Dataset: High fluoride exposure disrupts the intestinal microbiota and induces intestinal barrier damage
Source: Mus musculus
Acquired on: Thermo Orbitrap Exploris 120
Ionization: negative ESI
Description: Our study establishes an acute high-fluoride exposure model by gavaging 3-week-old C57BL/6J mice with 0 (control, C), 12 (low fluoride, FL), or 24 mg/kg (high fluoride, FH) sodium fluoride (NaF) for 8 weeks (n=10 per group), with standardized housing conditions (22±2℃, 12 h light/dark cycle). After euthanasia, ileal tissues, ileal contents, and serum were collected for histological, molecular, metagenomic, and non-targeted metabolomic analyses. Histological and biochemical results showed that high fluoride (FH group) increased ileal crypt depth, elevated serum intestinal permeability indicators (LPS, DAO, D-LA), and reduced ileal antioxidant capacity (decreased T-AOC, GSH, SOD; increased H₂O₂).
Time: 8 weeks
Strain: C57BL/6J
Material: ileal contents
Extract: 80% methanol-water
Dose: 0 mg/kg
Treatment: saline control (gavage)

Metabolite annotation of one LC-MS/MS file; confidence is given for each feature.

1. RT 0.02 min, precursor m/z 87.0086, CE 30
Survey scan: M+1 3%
41.003 2 C2HO- (CH2O2 lost)
43.019 8 C2H3O- (CO2 lost)
44.014 1
87.009 100 precursor
Interpretation: The ion is C3H3O3-. Estimated probability 1.00.

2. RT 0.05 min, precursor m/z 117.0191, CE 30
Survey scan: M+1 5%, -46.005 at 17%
59.014 7 C2H3O2- (C2H2O2 lost)
64.921 3
71.050 4
73.029 100 C3H5O2- (CO2 lost)
99.009 13 C4H3O3- (H2O lost)
117.019 90 precursor
Interpretation: The ion is C4H5O4-. Estimated probability 1.00.

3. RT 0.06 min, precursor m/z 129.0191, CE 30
44.998 17 CHO2- (C4H4O2 lost)
57.084 5
85.029 100 C4H5O2- (CO2 lost)
85.065 5
101.025 19 C4H5O3- (CO lost)
129.019 82 precursor
Interpretation: Likely formula C5H6O4 ([M-H]-, ion C5H5O4-). Estimated probability 0.97.
Candidates for C5H6O4 [M-H]-, with the chance of each: Citraconic acid, CC(=CC(=O)O)C(=O)O, p=0.20 | 2-methyl-3,4-dioxobutanoic acid, CC(C(=O)O)C(=O)C=O, p=0.07 | O=C1CCC(C(=O)O)O1, p=0.04 | 2,5-dioxopentanoic acid, O=CCCC(=O)C(=O)O, p=0.04 | something else, p=0.65

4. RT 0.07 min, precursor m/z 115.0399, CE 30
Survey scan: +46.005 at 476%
41.999 10
44.014 8
59.014 16 C2H3O2- (C3H4O lost)
71.050 38 C4H7O- (CO2 lost)
115.040 100 precursor
Interpretation: Likely formula C5H8O3 ([M-H]-, ion C5H7O3-). Estimated probability 0.96.
Candidates for C5H8O3 [M-H]-, with the chance of each: 3-Oxopentanoic acid, CCC(=O)CC(=O)O, p=0.30 | 5-oxopentanoate, O=CCCCC(=O)O, p=0.10 | 4-hydroxypent-2-enoic acid, CC(O)C=CC(=O)O, p=0.07 | something else, p=0.53

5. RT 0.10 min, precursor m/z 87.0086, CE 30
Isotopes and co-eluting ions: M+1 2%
41.003 2 C2HO- (CH2O2 lost)
43.019 6 C2H3O- (CO2 lost)
59.014 1 C2H3O2- (CO lost)
87.009 100 precursor
Interpretation: The ion is C3H3O3-. Estimated probability 1.00.

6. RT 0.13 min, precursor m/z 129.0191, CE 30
44.998 21 CHO2- (C4H4O2 lost)
57.034 6 C3H5O- (C2O3 lost)
73.029 7 C3H5O2- (C2O2 lost)
85.029 100 C4H5O2- (CO2 lost)
85.066 7
88.041 11
101.024 18 C4H5O3- (CO lost)
129.020 89 precursor
Interpretation: Likely formula C5H6O4 ([M-H]-, ion C5H5O4-). Estimated probability 0.96.
Candidates for C5H6O4 [M-H]-, with the chance of each: Citraconic acid, CC(=CC(=O)O)C(=O)O, p=0.20 | 2-methyl-3,4-dioxobutanoic acid, CC(C(=O)O)C(=O)C=O, p=0.07 | O=C1CCC(C(=O)O)O1, p=0.04 | 2,5-dioxopentanoic acid, O=CCCC(=O)C(=O)O, p=0.04 | something else, p=0.65

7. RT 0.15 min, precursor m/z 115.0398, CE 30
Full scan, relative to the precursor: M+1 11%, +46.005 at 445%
59.014 21 C2H3O2- (C3H4O lost)
71.050 35 C4H7O- (CO2 lost)
115.040 100 precursor
Interpretation: Likely formula C5H8O3 ([M-H]-, ion C5H7O3-). Estimated probability 0.94.
Candidates for C5H8O3 [M-H]-, with the chance of each: 3-hydroxypent-2-enoic acid, CCC(O)=CC(=O)O, p=0.07 | 5-oxopentanoate, O=CCCCC(=O)O, p=0.07 | something else, p=0.86

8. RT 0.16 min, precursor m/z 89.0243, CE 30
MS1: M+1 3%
41.003 1 C2HO- (CH4O2 lost)
43.019 16 C2H3O- (CH2O2 lost)
59.014 5 C2H3O2- (CH2O lost)
60.993 17 CHO3- (C2H4 lost)
71.014 1 C3H3O2- (H2O lost)
87.009 1
89.024 100 precursor
Interpretation: The ion is C3H5O3-. May be an in-source fragment. Estimated probability 1.00.

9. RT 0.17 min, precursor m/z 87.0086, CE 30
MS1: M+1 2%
41.003 3 C2HO- (CH2O2 lost)
43.019 8 C2H3O- (CO2 lost)
48.056 1
49.034 1
87.009 100 precursor
Interpretation: The ion is C3H3O3-. Estimated probability 1.00.

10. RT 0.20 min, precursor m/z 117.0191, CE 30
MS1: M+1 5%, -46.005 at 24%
59.014 9 C2H3O2- (C2H2O2 lost)
71.014 4
71.050 5
73.029 100 C3H5O2- (CO2 lost)
74.025 2
75.009 3
99.009 11 C4H3O3- (H2O lost)
117.019 86 precursor
Interpretation: The ion is C4H5O4-. Estimated probability 1.00.

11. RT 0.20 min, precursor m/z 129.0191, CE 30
44.998 23 CHO2- (C4H4O2 lost)
57.035 8 C3H5O- (C2O3 lost)
59.014 7 C2H3O2- (C3H2O2 lost)
73.029 11 C3H5O2- (C2O2 lost)
85.029 100 C4H5O2- (CO2 lost)
85.066 5
88.040 8
101.024 19 C4H5O3- (CO lost)
111.009 5 C5H3O3- (H2O lost)
120.980 4
129.019 71 precursor
Interpretation: The ion is C5H5O4-. May be an in-source fragment. Estimated probability 1.00.

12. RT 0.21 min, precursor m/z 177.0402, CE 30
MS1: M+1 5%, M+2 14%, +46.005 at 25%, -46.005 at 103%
44.998 100 CHO2- (C5H8O4 lost)
45.040 20
59.014 25 C2H3O2- (C4H6O4 lost)
71.014 25 C3H3O2- (C3H6O4 lost)
85.029 21 C4H5O2- (C2H4O4 lost)
99.009 31 C4H3O3- (C2H6O3 lost)
129.018 30 C5H5O4- (CH4O2 lost)
141.868 83
Interpretation: The ion is C6H9O6-. Estimated probability 1.00.

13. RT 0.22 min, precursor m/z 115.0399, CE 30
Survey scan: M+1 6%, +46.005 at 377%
41.998 13
59.014 20 C2H3O2- (C3H4O lost)
71.050 42 C4H7O- (CO2 lost)
74.025 10
97.030 8 C5H5O2- (H2O lost)
115.040 100 precursor
Interpretation: Likely formula C5H8O3 ([M-H]-, ion C5H7O3-). Estimated probability 0.98.
Candidates for C5H8O3 [M-H]-, with the chance of each: 5-oxopentanoate, O=CCCCC(=O)O, p=0.30 | Levulinic acid, CC(=O)CCC(=O)O, p=0.20 | something else, p=0.50

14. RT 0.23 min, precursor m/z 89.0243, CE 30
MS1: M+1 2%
41.003 2 C2HO- (CH4O2 lost)
43.019 14 C2H3O- (CH2O2 lost)
59.014 4 C2H3O2- (CH2O lost)
60.993 14 CHO3- (C2H4 lost)
71.014 1 C3H3O2- (H2O lost)
87.009 1
89.024 100 precursor
Interpretation: The ion is C3H5O3-. May be an in-source fragment. Estimated probability 1.00.

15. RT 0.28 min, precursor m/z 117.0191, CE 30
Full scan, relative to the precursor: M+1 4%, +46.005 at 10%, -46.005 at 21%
59.014 8 C2H3O2- (C2H2O2 lost)
71.014 4 C3H3O2- (CH2O2 lost)
71.050 5
73.029 100 C3H5O2- (CO2 lost)
74.025 2
99.009 12 C4H3O3- (H2O lost)
117.019 88 precursor
Interpretation: The ion is C4H5O4-. Estimated probability 1.00.

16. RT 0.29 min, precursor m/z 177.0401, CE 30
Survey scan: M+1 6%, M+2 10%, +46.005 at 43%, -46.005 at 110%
44.998 100 CHO2- (C5H8O4 lost)
89.025 30 C3H5O3- (C3H4O3 lost)
99.008 39 C4H3O3- (C2H6O3 lost)
129.019 30 C5H5O4- (CH4O2 lost)
141.868 64
141.891 20
Interpretation: The ion is C6H9O6-. Estimated probability 1.00.

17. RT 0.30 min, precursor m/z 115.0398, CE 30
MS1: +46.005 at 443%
59.014 27 C2H3O2- (C3H4O lost)
71.050 32 C4H7O- (CO2 lost)
97.030 10 C5H5O2- (H2O lost)
115.040 100 precursor
Interpretation: Likely formula C5H8O3 ([M-H]-, ion C5H7O3-). Estimated probability 1.00.
Candidates for C5H8O3 [M-H]-, with the chance of each: 5-oxopentanoate, O=CCCCC(=O)O, p=0.35 | 3-hydroxypent-3-enoic acid, CC=C(O)CC(=O)O, p=0.06 | 5-hydroxy-5-methyloxolan-2-one, CC1(O)CCC(=O)O1, p=0.05 | Levulinic acid, CC(=O)CCC(=O)O, p=0.04 | 6-hydroxyoxan-2-one, O=C1CCCC(O)O1, p=0.03 | something else, p=0.47

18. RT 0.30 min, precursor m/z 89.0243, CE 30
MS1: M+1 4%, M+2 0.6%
41.003 2 C2HO- (CH4O2 lost)
43.019 15 C2H3O- (CH2O2 lost)
59.014 4 C2H3O2- (CH2O lost)
60.993 15 CHO3- (C2H4 lost)
71.014 1 C3H3O2- (H2O lost)
87.008 1
89.024 100 precursor
Interpretation: The ion is C3H5O3-. May be an in-source fragment. Estimated probability 1.00.

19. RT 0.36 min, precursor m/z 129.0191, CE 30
44.998 17 CHO2- (C4H4O2 lost)
55.019 2
57.034 6 C3H5O- (C2O3 lost)
59.014 5 C2H3O2- (C3H2O2 lost)
61.988 2
73.029 9 C3H5O2- (C2O2 lost)
85.029 100 C4H5O2- (CO2 lost)
85.066 4
88.040 8
101.024 22 C4H5O3- (CO lost)
103.004 3
111.009 3
129.019 81 precursor
Interpretation: The ion is C5H5O4-. May be an in-source fragment. Estimated probability 1.00.

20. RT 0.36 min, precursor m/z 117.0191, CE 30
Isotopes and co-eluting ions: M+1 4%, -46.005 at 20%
59.014 8 C2H3O2- (C2H2O2 lost)
71.014 4
71.050 5
73.029 100 C3H5O2- (CO2 lost)
74.025 2
75.009 2
99.009 13 C4H3O3- (H2O lost)
117.019 86 precursor
Interpretation: The ion is C4H5O4-. Estimated probability 1.00.
